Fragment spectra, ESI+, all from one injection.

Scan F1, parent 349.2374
107.0855/19(C8H11+) 125.0963/15(C8H13O+) 135.1169/43(C10H15+) 149.0959/16(C10H13O+)
153.1275/25(C10H17O+ (C11H16O3 lost)) 163.0754/66(C10H11O2+ (C11H22O2 lost)) 175.1116/18(C12H15O+ (C9H18O3 lost)) 191.1068/30(C12H15O2+ (C9H18O2 lost))
203.1278/12(C10H19O4+ (C11H14 lost)) 231.1592/36(C12H23O4+ (C9H10 lost)) 261.1852/86(C17H25O2+ (C4H8O2 lost)) 289.2164/12(C19H29O2+ (C2H4O2 lost))
317.2115/100(C20H29O3+ (CH4O lost)) 349.2379/26(C21H33O4+ (precursor))
What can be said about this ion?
Ion C21H33O4+, likely [M+H]+ of C21H32O4; structure open. Elutes at 11.0 min.

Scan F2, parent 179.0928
95.0604/24(C5H7N2+ (C3H4N2O lost)) 96.0559/1 97.0397/17(C4H5N2O+ (C4H6N2 lost)) 110.0713/4
120.0556/4 122.0712/1 136.0867/1 137.0823/100(C6H9N4+ (C2H2O lost))
138.0663/4 138.1027/1 161.0824/2 162.0864/1
162.1029/2 179.0930/19(C8H11N4O+ (precursor))
What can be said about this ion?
Ion formula C8H11N4O+; adduct and structure open. Elutes at 11.2 min.

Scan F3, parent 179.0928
95.0605/22(C5H7N2+ (C3H4N2O lost)) 96.0557/2 97.0397/13(C4H5N2O+ (C4H6N2 lost)) 110.0714/3
120.0558/4 122.0712/2 136.0873/1 137.0823/100(C6H9N4+ (C2H2O lost))
138.0663/4 138.0860/1 161.0823/2 162.0862/1
162.1032/1 179.0930/17(C8H11N4O+ (precursor))
Which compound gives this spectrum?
Ion formula C8H11N4O+; adduct and structure open. Elutes at 11.4 min.

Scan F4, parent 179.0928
95.0604/25(C5H7N2+ (C3H4N2O lost)) 96.0556/2 97.0397/14(C4H5N2O+ (C4H6N2 lost)) 97.0760/1
110.0715/3 120.0556/4(C6H6N3+ (C2H5NO lost)) 122.0713/1 136.0875/1
137.0822/100(C6H9N4+ (C2H2O lost)) 138.0665/3 138.1027/2 161.0819/2
162.1027/2 179.0931/17(C8H11N4O+ (precursor))
What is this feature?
Ion formula C8H11N4O+; adduct and structure open. Elutes at 11.5 min.

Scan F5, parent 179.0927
95.0604/26(C5H7N2+ (C3H4N2O lost)) 96.0555/2 97.0397/17(C4H5N2O+ (C4H6N2 lost)) 97.0762/2
110.0713/2 120.0557/4 122.0711/2 137.0822/100(C6H9N4+ (C2H2O lost))
138.0666/4(C6H8N3O+ (C2H3N lost)) 138.0858/2 138.1028/2 161.0824/3
162.0872/2 179.0930/20(C8H11N4O+ (precursor))
Annotation?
Ion formula C8H11N4O+; adduct and structure open. Elutes at 11.7 min.

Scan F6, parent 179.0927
95.0604/24(C5H7N2+ (C3H4N2O lost)) 96.0557/3 97.0397/13(C4H5N2O+ (C4H6N2 lost)) 110.0716/4
120.0556/4 122.0710/1 136.0868/2 137.0822/100(C6H9N4+ (C2H2O lost))
138.0668/3 138.0859/1 138.1026/2 161.0822/3
162.1028/2 179.0930/19(C8H11N4O+ (precursor))
Which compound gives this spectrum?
Ion formula C8H11N4O+; adduct and structure open. Elutes at 11.8 min.

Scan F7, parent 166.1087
83.0242/5 83.0605/1 84.0275/3 84.0446/3
84.0557/1 107.0604/1 124.0507/1 124.0870/18(C6H10N3+ (CH2N2 lost))
125.0540/2 125.0823/100(C5H9N4+ (C2H3N lost)) 149.0821/18(C7H9N4+ (NH3 lost)) 166.1091/32(C7H12N5+ (precursor))
Identity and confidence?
Ion formula C7H12N5+; adduct and structure open. Elutes at 11.9 min.

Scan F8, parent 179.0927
95.0604/22(C5H7N2+ (C3H4N2O lost)) 96.0555/2 97.0397/11(C4H5N2O+ (C4H6N2 lost)) 110.0713/4
120.0558/4 122.0713/2 136.0867/2 137.0823/100(C6H9N4+ (C2H2O lost))
138.0667/3 138.0857/2 161.0826/2 162.0863/2
162.1025/2 179.0931/18(C8H11N4O+ (precursor))
What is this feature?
Ion formula C8H11N4O+; adduct and structure open. Elutes at 11.9 min.

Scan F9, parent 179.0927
95.0605/24(C5H7N2+ (C3H4N2O lost)) 96.0556/2 97.0397/13(C4H5N2O+ (C4H6N2 lost)) 110.0714/3
120.0557/4(C6H6N3+ (C2H5NO lost)) 122.0712/2 136.0871/1 137.0823/100(C6H9N4+ (C2H2O lost))
138.0665/4 138.1028/2 161.0827/2 162.1032/1
179.0931/18(C8H11N4O+ (precursor))
Best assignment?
Ion formula C8H11N4O+; adduct and structure open. Elutes at 12.0 min.

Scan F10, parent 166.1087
83.0242/6 83.0605/1 84.0275/3 84.0445/4
84.0558/1 107.0604/1 124.0871/21(C6H10N3+ (CH2N2 lost)) 125.0539/2
125.0823/100(C5H9N4+ (C2H3N lost)) 148.0874/1 149.0822/17(C7H9N4+ (NH3 lost)) 166.1091/29(C7H12N5+ (precursor))
Which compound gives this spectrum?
Ion formula C7H12N5+; adduct and structure open. Elutes at 12.0 min.

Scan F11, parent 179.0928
95.0605/24(C5H7N2+ (C3H4N2O lost)) 96.0556/1 97.0397/13(C4H5N2O+ (C4H6N2 lost)) 110.0710/3
120.0557/4(C6H6N3+ (C2H5NO lost)) 122.0711/2 136.0871/2 137.0822/100(C6H9N4+ (C2H2O lost))
138.0664/3 138.0856/1 138.1028/2 161.0819/3
162.1028/2 179.0931/17(C8H11N4O+ (precursor))
Annotation?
Ion formula C8H11N4O+; adduct and structure open. Elutes at 12.1 min.

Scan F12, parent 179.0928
83.0602/2 95.0605/27(C5H7N2+ (C3H4N2O lost)) 96.0555/2 97.0397/13(C4H5N2O+ (C4H6N2 lost))
110.0715/3 120.0556/4(C6H6N3+ (C2H5NO lost)) 122.0713/2 137.0822/100(C6H9N4+ (C2H2O lost))
138.0665/3 138.0858/2 138.1024/2 161.0828/2
162.1032/2 179.0932/18(C8H11N4O+ (precursor))
Which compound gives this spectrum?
Ion formula C8H11N4O+; adduct and structure open. Elutes at 12.2 min.

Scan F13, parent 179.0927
95.0604/25(C5H7N2+ (C3H4N2O lost)) 96.0556/2 97.0398/17(C4H5N2O+ (C4H6N2 lost)) 110.0714/3
120.0559/4 122.0713/2 137.0823/100(C6H9N4+ (C2H2O lost)) 138.0664/4
138.0856/2 138.1029/2 161.0821/2 162.0867/1
162.1030/1 179.0930/18(C8H11N4O+ (precursor))
Identity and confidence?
Ion formula C8H11N4O+; adduct and structure open. Elutes at 12.3 min.

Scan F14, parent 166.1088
83.0242/6 84.0275/3 84.0444/3 84.0558/1
123.0917/1 124.0507/1 124.0871/20(C6H10N3+ (CH2N2 lost)) 125.0537/2
125.0823/100(C5H9N4+ (C2H3N lost)) 148.0874/1 149.0820/17(C7H9N4+ (NH3 lost)) 166.1090/33(C7H12N5+ (precursor))
What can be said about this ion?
Ion formula C7H12N5+; adduct and structure open. Elutes at 12.3 min.

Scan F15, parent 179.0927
95.0605/24(C5H7N2+ (C3H4N2O lost)) 96.0556/2 97.0397/17(C4H5N2O+ (C4H6N2 lost)) 110.0714/3
120.0556/4 122.0711/2 137.0822/100(C6H9N4+ (C2H2O lost)) 138.0666/3
138.0857/2 138.1027/1 161.0824/3 162.0871/2
162.1028/2 179.0930/20(C8H11N4O+ (precursor))
Annotation?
Ion formula C8H11N4O+; adduct and structure open. Elutes at 12.3 min.

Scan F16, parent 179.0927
95.0604/24(C5H7N2+ (C3H4N2O lost)) 96.0555/2 97.0397/15(C4H5N2O+ (C4H6N2 lost)) 110.0712/3
120.0555/4 122.0714/2 136.0869/2 137.0822/100(C6H9N4+ (C2H2O lost))
138.0664/4 138.0854/2 161.0824/2 162.0866/2
162.1028/2 179.0931/21(C8H11N4O+ (precursor))
What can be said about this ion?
Ion formula C8H11N4O+; adduct and structure open. Elutes at 12.4 min.

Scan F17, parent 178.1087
93.0447/3 95.0605/30(C5H7N2+ (C3H5N3 lost)) 96.0557/33(C4H6N3+ (C4H6N2 lost)) 98.0713/4
110.0714/22(C5H8N3+ (C3H4N2 lost)) 120.0556/19(C6H6N3+ (C2H6N2 lost)) 122.0712/5(C6H8N3+ (C2H4N2 lost)) 124.0869/17(C6H10N3+ (C2H2N2 lost))
136.0870/22(C7H10N3+ (CH2N2 lost)) 137.0823/100(C6H9N4+ (C2H3N lost)) 138.0660/3 151.0978/16(C7H11N4+ (HCN lost))
161.0824/59(C8H9N4+ (NH3 lost)) 178.1087/66(C8H12N5+ (precursor))
What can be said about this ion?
Ion formula C8H12N5+; adduct and structure open. Elutes at 12.5 min.

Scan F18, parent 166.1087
83.0242/7 83.0605/2 84.0275/4 84.0446/3
84.0557/1 107.0604/1 124.0870/22(C6H10N3+ (CH2N2 lost)) 125.0540/2
125.0822/100(C5H9N4+ (C2H3N lost)) 149.0821/18(C7H9N4+ (NH3 lost)) 166.1090/32(C7H12N5+ (precursor))
Annotation?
Ion formula C7H12N5+; adduct and structure open. Elutes at 12.5 min.

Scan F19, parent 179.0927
95.0604/23(C5H7N2+ (C3H4N2O lost)) 96.0556/2 97.0397/16(C4H5N2O+ (C4H6N2 lost)) 97.0761/2
110.0714/4 120.0557/3 137.0823/100(C6H9N4+ (C2H2O lost)) 138.0664/4(C6H8N3O+ (C2H3N lost))
138.0856/1 138.1024/2 161.0826/3 162.0859/2
162.1026/2 179.0929/19(C8H11N4O+ (precursor))
Annotation?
Ion formula C8H11N4O+; adduct and structure open. Elutes at 12.6 min.

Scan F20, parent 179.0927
95.0604/22(C5H7N2+ (C3H4N2O lost)) 96.0554/2 97.0397/15(C4H5N2O+ (C4H6N2 lost)) 110.0712/4
120.0558/4 122.0711/1 137.0822/100(C6H9N4+ (C2H2O lost)) 138.0662/4(C6H8N3O+ (C2H3N lost))
138.0856/2 138.1027/1 161.0822/3 162.0867/3
162.1026/2 179.0930/19(C8H11N4O+ (precursor))
What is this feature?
Ion formula C8H11N4O+; adduct and structure open. Elutes at 12.7 min.

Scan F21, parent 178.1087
95.0604/38(C5H7N2+ (C3H5N3 lost)) 96.0556/34(C4H6N3+ (C4H6N2 lost)) 110.0714/28(C5H8N3+ (C3H4N2 lost)) 120.0555/16(C6H6N3+ (C2H6N2 lost))
121.0633/4 122.0711/7(C6H8N3+ (C2H4N2 lost)) 124.0871/14(C6H10N3+ (C2H2N2 lost)) 135.0662/4(C6H7N4+ (C2H5N lost))
136.0869/29(C7H10N3+ (CH2N2 lost)) 137.0822/100(C6H9N4+ (C2H3N lost)) 138.0896/4 151.0979/15(C7H11N4+ (HCN lost))
161.0822/66(C8H9N4+ (NH3 lost)) 178.1087/68(C8H12N5+ (precursor))
Annotation?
Ion formula C8H12N5+; adduct and structure open. Elutes at 12.7 min.

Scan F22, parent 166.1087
83.0242/6 83.0605/1 84.0275/3 84.0445/4
107.0604/2 124.0507/1 124.0870/47(C6H10N3+ (CH2N2 lost)) 125.0537/2
125.0822/100(C5H9N4+ (C2H3N lost)) 148.0869/1 149.0822/16(C7H9N4+ (NH3 lost)) 166.1090/28(C7H12N5+ (precursor))
Which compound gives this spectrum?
Ion formula C7H12N5+; adduct and structure open. Elutes at 12.8 min.

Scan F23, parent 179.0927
95.0604/23(C5H7N2+ (C3H4N2O lost)) 96.0554/2 97.0397/15(C4H5N2O+ (C4H6N2 lost)) 97.0759/2
110.0714/3 120.0557/4 122.0713/2 137.0822/100(C6H9N4+ (C2H2O lost))
138.0665/4 138.0854/2 138.1020/2 161.0823/2
162.1026/2 179.0930/18(C8H11N4O+ (precursor))
Annotation?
Ion formula C8H11N4O+; adduct and structure open. Elutes at 12.8 min.

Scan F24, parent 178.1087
95.0605/31(C5H7N2+ (C3H5N3 lost)) 96.0557/35(C4H6N3+ (C4H6N2 lost)) 110.0715/24(C5H8N3+ (C3H4N2 lost)) 120.0556/16(C6H6N3+ (C2H6N2 lost))
121.0638/4 122.0711/5(C6H8N3+ (C2H4N2 lost)) 124.0871/14(C6H10N3+ (C2H2N2 lost)) 136.0869/24(C7H10N3+ (CH2N2 lost))
137.0822/100(C6H9N4+ (C2H3N lost)) 138.0901/4 151.0979/18(C7H11N4+ (HCN lost)) 154.0976/4
161.0823/60(C8H9N4+ (NH3 lost)) 178.1087/71(C8H12N5+ (precursor))
Which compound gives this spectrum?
Ion formula C8H12N5+; adduct and structure open. Elutes at 12.9 min.

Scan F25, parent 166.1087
83.0243/5 83.0605/1 84.0275/3 84.0446/4
107.0608/2 124.0507/1 124.0871/100(C6H10N3+ (CH2N2 lost)) 125.0539/1
125.0822/77(C5H9N4+ (C2H3N lost)) 148.0870/1 149.0822/13(C7H9N4+ (NH3 lost)) 166.1093/22(C7H12N5+ (precursor))
Which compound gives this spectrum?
Ion formula C7H12N5+; adduct and structure open. Elutes at 12.9 min.

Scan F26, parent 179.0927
95.0605/22(C5H7N2+ (C3H4N2O lost)) 96.0555/2 97.0398/13(C4H5N2O+ (C4H6N2 lost)) 110.0715/3
120.0556/4(C6H6N3+ (C2H5NO lost)) 122.0715/2 136.0871/1 137.0823/100(C6H9N4+ (C2H2O lost))
138.0665/3 138.1025/2 161.0823/3 162.0867/2
162.1032/2 179.0932/20(C8H11N4O+ (precursor))
Which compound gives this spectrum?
Ion formula C8H11N4O+; adduct and structure open. Elutes at 12.9 min.

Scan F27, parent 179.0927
95.0604/22(C5H7N2+ (C3H4N2O lost)) 96.0553/1 97.0397/15(C4H5N2O+ (C4H6N2 lost)) 110.0714/4
120.0556/4 122.0711/2 136.0867/1 137.0822/100(C6H9N4+ (C2H2O lost))
138.0667/4 138.0858/2 138.1024/2 161.0826/2
162.0857/2 179.0931/19(C8H11N4O+ (precursor))
Which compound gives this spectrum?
Ion formula C8H11N4O+; adduct and structure open. Elutes at 13.0 min.

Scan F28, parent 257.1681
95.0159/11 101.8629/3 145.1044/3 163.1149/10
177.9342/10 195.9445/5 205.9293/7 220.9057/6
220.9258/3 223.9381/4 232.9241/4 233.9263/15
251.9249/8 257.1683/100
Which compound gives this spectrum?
Unknown. Elutes at 13.0 min.

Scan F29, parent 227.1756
80.9482/2 83.0857/4(C6H11+ (C6H12N2O2 lost)) 90.9767/4 100.1121/100(C6H14N+ (C6H9NO2 lost))
114.9564/2 117.1393/1 117.9797/2 139.0865/1
143.9601/1 161.9694/4 162.9732/2 167.1066/1
209.1649/36(C12H21N2O+ (H2O lost)) 227.1756/47(C12H23N2O2+ (precursor))
Which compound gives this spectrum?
Ion formula C12H23N2O2+; adduct and structure open. Elutes at 13.1 min.

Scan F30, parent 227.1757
83.0856/4(C6H11+ (C6H12N2O2 lost)) 90.9767/7 100.1121/100(C6H14N+ (C6H9NO2 lost)) 117.1386/1
139.0867/1 149.0961/1 167.1063/1 209.1651/30(C12H21N2O+ (H2O lost))
227.1756/49(C12H23N2O2+ (precursor))
Which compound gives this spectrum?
Ion formula C12H23N2O2+; adduct and structure open. Elutes at 13.2 min.

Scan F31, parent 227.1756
83.0858/5(C6H11+ (C6H12N2O2 lost)) 90.9769/4 100.1122/100(C6H14N+ (C6H9NO2 lost)) 117.1387/2
139.0871/1 167.1067/1 209.1653/32(C12H21N2O+ (H2O lost)) 227.1757/45(C12H23N2O2+ (precursor))
What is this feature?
Ion formula C12H23N2O2+; adduct and structure open. Elutes at 13.2 min.

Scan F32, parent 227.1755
80.9480/1 83.0857/3 90.9768/2 95.0856/1
100.1121/100(C6H14N+ (C6H9NO2 lost)) 117.1386/2 139.0869/2 149.0958/1
167.1062/3 209.1649/35(C12H21N2O+ (H2O lost)) 227.1755/51(C12H23N2O2+ (precursor))
What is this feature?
Ion formula C12H23N2O2+; adduct and structure open. Elutes at 13.3 min.

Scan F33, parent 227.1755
83.0857/4 90.9768/2 100.1121/100(C6H14N+ (C6H9NO2 lost)) 107.0855/1
117.1388/2 139.0867/2 149.0962/2 167.0700/1
167.1071/3 209.1652/33(C12H21N2O+ (H2O lost)) 227.1756/51(C12H23N2O2+ (precursor))
Annotation?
Ion formula C12H23N2O2+; adduct and structure open. Elutes at 13.4 min.

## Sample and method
Source given for the study: Ocean Environmental Samples
Acquired on: Q Exactive
Method: Q Exactive
Project: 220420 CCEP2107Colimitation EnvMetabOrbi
